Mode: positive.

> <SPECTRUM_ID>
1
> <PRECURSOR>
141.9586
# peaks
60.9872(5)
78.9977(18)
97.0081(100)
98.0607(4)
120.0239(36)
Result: No annotation. Retention time: 6.4 min.

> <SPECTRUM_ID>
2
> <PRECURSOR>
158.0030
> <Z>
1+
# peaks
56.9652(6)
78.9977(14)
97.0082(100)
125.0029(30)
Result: No annotation. Retention time: 6.6 min.

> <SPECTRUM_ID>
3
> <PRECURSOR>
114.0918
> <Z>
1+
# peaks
53.0028(7) = C3HO+ loss of C3H11N
53.0392(5) = C4H5+ loss of C2H7NO
55.0185(6) = C3H3O+ loss of C3H9N
55.0551(74) = C4H7+ loss of C2H5NO
60.0449(5) = C2H6NO+ loss of C4H6
61.0109(5)
67.0548(7) = C5H7+ loss of CH5NO
69.0707(65) = C5H9+ loss of CH3NO
70.0657(3) = C4H8N+ loss of C2H4O
71.0299(59)
72.0811(17) = C4H10N+ loss of C2H2O
73.0470(17)
73.0656(27) = C4H9O+ loss of C2H3N
77.0089(4)
79.0215(3)
79.0549(24) = C6H7+ loss of H2O + NH3
80.0351(36)
91.0580(70)
94.0652(4)
96.0812(7) = C6H10N+ loss of H2O
97.0651(5) = C6H9O+ loss of NH3
100.0245(13)
114.0917(100) = C6H12NO+ (precursor)
Result: Composition C6H12NO+; not identified further. (p = 0.99). Retention time: 8.1 min.

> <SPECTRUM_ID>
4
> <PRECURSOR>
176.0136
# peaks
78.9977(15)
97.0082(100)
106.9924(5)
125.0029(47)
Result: Not annotated. Retention time: 5.0 min.

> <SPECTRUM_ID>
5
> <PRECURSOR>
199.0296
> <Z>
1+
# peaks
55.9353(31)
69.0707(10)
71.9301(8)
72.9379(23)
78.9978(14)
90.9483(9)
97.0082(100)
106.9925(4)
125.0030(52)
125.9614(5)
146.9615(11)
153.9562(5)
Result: No confident match or formula. Retention time: 5.8 min.

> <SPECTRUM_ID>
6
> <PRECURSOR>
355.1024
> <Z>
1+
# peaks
68.9977(6)
79.0185(57) = C5H3O+
93.0337(6)
103.0550(5)
131.0487(6)
149.0603(8) = C9H9O2+
155.8069(4)
165.0547(8) = C9H9O3+
177.0546(60) = C10H9O3+
178.0625(26) = C10H10O3+•
181.0497(20) = C9H9O4+
188.0177(4)
189.0547(5) = C11H9O3+
193.0495(7) = C10H9O4+
205.0497(100) = C11H9O4+
206.0575(77) = C11H10O4+•
217.0497(20) = C12H9O4+
219.0660(30) = C12H11O4+
230.0576(5)
231.0651(7) = C13H11O4+
235.0600(78) = C12H11O5+
245.0808(18) = C14H13O4+
259.0601(9) = C14H11O5+ loss of C2H8O4
289.0696(7)
301.0716(6) = C16H13O6+ loss of 3 H2O
319.0810(8)
Result: C16H18O9, [M+H]+: Isobiflorin or an isomer (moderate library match). Cc1cc(=O)c2c(O)cc(O)c(C3OC(CO)C(O)C(O)C3O)c2o1. (Organic oxygen compounds / Organooxygen compounds). Retention time: 8.2 min.

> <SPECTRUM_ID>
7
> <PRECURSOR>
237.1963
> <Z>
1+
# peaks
53.0395(5) = C4H5+
80.0502(66) = C5H6N+
81.0536(7)
107.0609(28) = C6H7N2+
108.0449(51) = C6H6NO+
109.0479(6)
124.0634(6)
125.0713(100) = C6H9N2O+
126.0750(11)
Result: Likely formula C14H24N2O ([M+H]+, ion C14H25N2O+). (p = 0.99). Retention time: 4.9 min.

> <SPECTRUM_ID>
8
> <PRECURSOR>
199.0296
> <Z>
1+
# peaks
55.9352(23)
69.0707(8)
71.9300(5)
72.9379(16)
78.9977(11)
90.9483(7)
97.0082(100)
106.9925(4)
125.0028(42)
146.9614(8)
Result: No annotation. Retention time: 8.4 min.

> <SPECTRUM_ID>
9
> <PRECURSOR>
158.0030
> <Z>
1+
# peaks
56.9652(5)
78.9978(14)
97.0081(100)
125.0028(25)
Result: No annotation. Retention time: 5.8 min.

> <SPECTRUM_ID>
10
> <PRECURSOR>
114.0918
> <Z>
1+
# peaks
53.0028(7) = C3HO+ loss of C3H11N
53.0391(4) = C4H5+ loss of C2H7NO
55.0183(3) = C3H3O+ loss of C3H9N
55.0551(72) = C4H7+ loss of C2H5NO
60.0449(6) = C2H6NO+ loss of C4H6
62.0243(4)
67.0548(11) = C5H7+ loss of CH5NO
68.0500(4) = C4H6N+ loss of C2H6O
69.0707(56) = C5H9+ loss of CH3NO
70.0654(6) = C4H8N+ loss of C2H4O
71.0299(72)
72.0811(15) = C4H10N+ loss of C2H2O
72.9378(4)
73.0475(6)
73.0655(30) = C4H9O+ loss of C2H3N
79.0214(6)
79.0548(23) = C6H7+ loss of H2O + NH3
80.0351(50)
86.0603(4) = C4H8NO+ loss of C2H4
89.0399(5)
91.0580(60)
96.0809(16) = C6H10N+ loss of H2O
97.0649(7) = C6H9O+ loss of NH3
100.0245(4)
114.0918(100) = C6H12NO+ (precursor)
Result: Composition C6H12NO+; not identified further. (p = 0.99). Retention time: 6.1 min.

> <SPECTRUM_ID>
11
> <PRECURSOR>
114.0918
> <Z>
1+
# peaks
53.0027(5) = C3HO+ loss of C3H11N
55.0183(5) = C3H3O+ loss of C3H9N
55.0551(69) = C4H7+ loss of C2H5NO
60.0449(5) = C2H6NO+ loss of C4H6
61.0110(4)
62.9902(3)
67.0545(16) = C5H7+ loss of CH5NO
69.0341(3) = C4H5O+ loss of C2H7N
69.0706(55) = C5H9+ loss of CH3NO
70.0656(4) = C4H8N+ loss of C2H4O
71.0298(21)
71.0495(3) = C4H7O+ loss of C2H5N
72.0816(23) = C4H10N+ loss of C2H2O
72.9374(4)
73.0471(15)
73.0655(29) = C4H9O+ loss of C2H3N
79.0213(4)
79.0549(21) = C6H7+ loss of H2O + NH3
80.0346(14)
86.0602(3) = C4H8NO+ loss of C2H4
91.0580(65)
92.0574(4)
96.0810(14) = C6H10N+ loss of H2O
97.0650(10) = C6H9O+ loss of NH3
100.0246(3)
114.0918(100) = C6H12NO+ (precursor)
Result: Composition C6H12NO+; not identified further. (p = 0.99). Retention time: 5.7 min.

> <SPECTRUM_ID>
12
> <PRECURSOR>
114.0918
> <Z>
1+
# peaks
53.0029(9) = C3HO+ loss of C3H11N
55.0184(4) = C3H3O+ loss of C3H9N
55.0551(75) = C4H7+ loss of C2H5NO
60.0449(5) = C2H6NO+ loss of C4H6
61.0111(4)
62.9902(4)
67.0544(15) = C5H7+ loss of CH5NO
68.0496(3) = C4H6N+ loss of C2H6O
69.0706(67) = C5H9+ loss of CH3NO
70.0653(7) = C4H8N+ loss of C2H4O
71.0299(26)
72.0811(14) = C4H10N+ loss of C2H2O
73.0471(16)
73.0655(38) = C4H9O+ loss of C2H3N
79.0217(5)
79.0544(18) = C6H7+ loss of H2O + NH3
80.0349(23)
84.0809(3) = C5H10N+ loss of CH2O
91.0579(63)
96.0809(15) = C6H10N+ loss of H2O
97.0654(10) = C6H9O+ loss of NH3
114.0917(100) = C6H12NO+ (precursor)
Result: Composition C6H12NO+; not identified further. (p = 0.99). Retention time: 5.5 min.

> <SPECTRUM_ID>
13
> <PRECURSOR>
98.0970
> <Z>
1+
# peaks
53.0027(10)
55.0548(10) = C4H7+ loss of C2H5N
57.0707(100) = C4H9+ loss of C2H3N
79.0546(9)
81.0701(12) = C6H9+ loss of NH3
Result: Composition C6H12N+; not identified further. (p = 0.91). Retention time: 7.8 min.

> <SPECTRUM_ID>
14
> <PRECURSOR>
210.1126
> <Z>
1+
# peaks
55.0184(5) = C3H3O+
55.0546(10) = C4H7+
67.0546(5) = C5H7+
68.0498(10) = C4H6N+
69.0702(10) = C5H9+
73.0287(10) = C3H5O2+
81.0702(4) = C6H9+
84.9601(4)
91.0544(5) = C7H7+
96.0450(100) = C5H6NO+
210.1131(12) = C11H16NO3+ (precursor)
Result: Composition C11H16NO3+; not identified further. (p = 0.93). Retention time: 7.3 min.

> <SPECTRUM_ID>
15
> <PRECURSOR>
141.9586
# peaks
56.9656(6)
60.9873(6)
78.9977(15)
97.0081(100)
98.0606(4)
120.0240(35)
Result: Not annotated. Retention time: 7.3 min.

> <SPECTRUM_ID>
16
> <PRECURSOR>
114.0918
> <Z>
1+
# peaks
53.0027(5) = C3HO+ loss of C3H11N
55.0183(5) = C3H3O+ loss of C3H9N
55.0551(62) = C4H7+ loss of C2H5NO
60.0449(4) = C2H6NO+ loss of C4H6
67.0546(14) = C5H7+ loss of CH5NO
68.0500(3) = C4H6N+ loss of C2H6O
69.0707(48) = C5H9+ loss of CH3NO
70.0654(4) = C4H8N+ loss of C2H4O
71.0298(27)
72.0810(15) = C4H10N+ loss of C2H2O
72.9373(3)
73.0470(11)
73.0656(20) = C4H9O+ loss of C2H3N
79.0214(3)
79.0545(15) = C6H7+ loss of H2O + NH3
80.0345(17)
91.0581(42)
96.0809(15) = C6H10N+ loss of H2O
97.0651(10) = C6H9O+ loss of NH3
100.0251(3)
114.0918(100) = C6H12NO+ (precursor)
Result: Composition C6H12NO+; not identified further. (p = 0.99). Retention time: 6.3 min.

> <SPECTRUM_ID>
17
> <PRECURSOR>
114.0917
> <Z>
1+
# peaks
53.0027(6) = C3HO+ loss of C3H11N
55.0184(4) = C3H3O+ loss of C3H9N
55.0551(89) = C4H7+ loss of C2H5NO
60.0449(8) = C2H6NO+ loss of C4H6
61.0110(4)
62.9902(4)
67.0548(13) = C5H7+ loss of CH5NO
69.0706(72) = C5H9+ loss of CH3NO
70.0289(4) = C3H4NO+ loss of C3H8
70.0655(5) = C4H8N+ loss of C2H4O
71.0298(57)
72.0811(22) = C4H10N+ loss of C2H2O
73.0472(7)
73.0655(36) = C4H9O+ loss of C2H3N
79.0213(5)
79.0544(17) = C6H7+ loss of H2O + NH3
80.0346(22)
84.0811(4) = C5H10N+ loss of CH2O
91.0580(64)
96.0810(16) = C6H10N+ loss of H2O
97.0651(6) = C6H9O+ loss of NH3
100.0246(8)
114.0918(100) = C6H12NO+ (precursor)
Result: Composition C6H12NO+; not identified further. (p = 0.99). Retention time: 8.3 min.

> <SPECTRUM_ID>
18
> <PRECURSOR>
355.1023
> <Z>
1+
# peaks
65.0389(17)
79.0185(51) = C5H3O+
85.0287(5)
91.0535(5)
93.0338(8)
95.0494(5)
103.0550(4)
131.0497(6)
149.0597(20) = C9H9O2+
159.0445(5)
163.0391(9) = C9H7O3+
165.0546(8) = C9H9O3+
177.0547(59) = C10H9O3+
178.0628(38) = C10H10O3+•
181.0498(16) = C9H9O4+
190.8842(4)
193.9087(4)
205.0496(100) = C11H9O4+
206.0574(71) = C11H10O4+•
217.0502(20) = C12H9O4+
219.0651(21) = C12H11O4+
235.0601(69) = C12H11O5+
245.0822(16) = C14H13O4+
247.0601(4) = C13H11O5+
259.0613(8) = C14H11O5+ loss of C2H8O4
289.0705(9) = C15H13O6+ loss of CH6O3
301.0683(5)
Result: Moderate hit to Isobiflorin, Cc1cc(=O)c2c(O)cc(O)c(C3OC(CO)C(O)C(O)C3O)c2o1; C16H18O9 as [M+H]+. The formula is firmer than the structure. Compound class: Organic oxygen compounds > Organooxygen compounds. Retention time: 8.0 min.

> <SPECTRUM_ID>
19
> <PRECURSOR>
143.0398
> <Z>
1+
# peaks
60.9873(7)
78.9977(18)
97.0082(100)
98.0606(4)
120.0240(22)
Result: Unassigned. Retention time: 8.1 min.

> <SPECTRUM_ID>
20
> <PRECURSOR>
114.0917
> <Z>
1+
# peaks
53.0027(6) = C3HO+ loss of C3H11N
53.0390(3) = C4H5+ loss of C2H7NO
55.0183(3) = C3H3O+ loss of C3H9N
55.0551(66) = C4H7+ loss of C2H5NO
60.0450(5) = C2H6NO+ loss of C4H6
61.0111(3)
67.0546(14) = C5H7+ loss of CH5NO
69.0272(3)
69.0707(51) = C5H9+ loss of CH3NO
70.0656(4) = C4H8N+ loss of C2H4O
71.0297(28)
72.0810(13) = C4H10N+ loss of C2H2O
73.0471(12)
73.0655(23) = C4H9O+ loss of C2H3N
79.0214(4)
79.0550(21) = C6H7+ loss of H2O + NH3
80.0345(19)
91.0579(49)
92.0565(3)
95.0491(3)
96.0811(11) = C6H10N+ loss of H2O
97.0654(6) = C6H9O+ loss of NH3
114.0917(100) = C6H12NO+ (precursor)
Result: Composition C6H12NO+; not identified further. (p = 0.99). Retention time: 7.5 min.

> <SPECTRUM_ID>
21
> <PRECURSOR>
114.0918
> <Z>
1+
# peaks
53.0027(8) = C3HO+ loss of C3H11N
53.0392(3) = C4H5+ loss of C2H7NO
55.0185(4) = C3H3O+ loss of C3H9N
55.0551(59) = C4H7+ loss of C2H5NO
58.9984(4)
60.0219(3)
60.0449(4) = C2H6NO+ loss of C4H6
61.0109(4)
62.9902(2)
67.0546(9) = C5H7+ loss of CH5NO
69.0707(52) = C5H9+ loss of CH3NO
70.0656(7) = C4H8N+ loss of C2H4O
71.0298(57)
72.0811(9) = C4H10N+ loss of C2H2O
73.0472(8)
73.0655(21) = C4H9O+ loss of C2H3N
79.0215(2)
79.0548(14) = C6H7+ loss of H2O + NH3
80.0351(33)
91.0579(49)
92.0574(3)
96.0812(11) = C6H10N+ loss of H2O
97.0654(10) = C6H9O+ loss of NH3
100.0251(3)
114.0918(100) = C6H12NO+ (precursor)
Result: Composition C6H12NO+; not identified further. (p = 0.99). Retention time: 7.2 min.

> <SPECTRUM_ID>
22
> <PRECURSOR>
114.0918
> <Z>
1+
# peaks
53.0028(4) = C3HO+ loss of C3H11N
55.0185(3) = C3H3O+ loss of C3H9N
55.0551(60) = C4H7+ loss of C2H5NO
56.0501(4) = C3H6N+ loss of C3H6O
61.0110(4)
67.0545(11) = C5H7+ loss of CH5NO
68.0498(3) = C4H6N+ loss of C2H6O
69.0706(50) = C5H9+ loss of CH3NO
70.0655(5) = C4H8N+ loss of C2H4O
71.0298(31)
72.0811(10) = C4H10N+ loss of C2H2O
73.0471(13)
73.0655(26) = C4H9O+ loss of C2H3N
79.0212(3)
79.0549(21) = C6H7+ loss of H2O + NH3
80.0349(18)
83.1005(3)
84.0812(4) = C5H10N+ loss of CH2O
91.0580(49)
96.0813(6) = C6H10N+ loss of H2O
97.0651(5) = C6H9O+ loss of NH3
114.0917(100) = C6H12NO+ (precursor)
Result: Composition C6H12NO+; not identified further. (p = 0.99). Retention time: 7.7 min.

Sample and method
Instrument: Thermo-Fisher Q-Orbitrap MS/MS
Preparation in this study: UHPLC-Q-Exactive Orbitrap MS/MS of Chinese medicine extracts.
Data set: B metadata-massive datasets upload-2021-11-1
Accession: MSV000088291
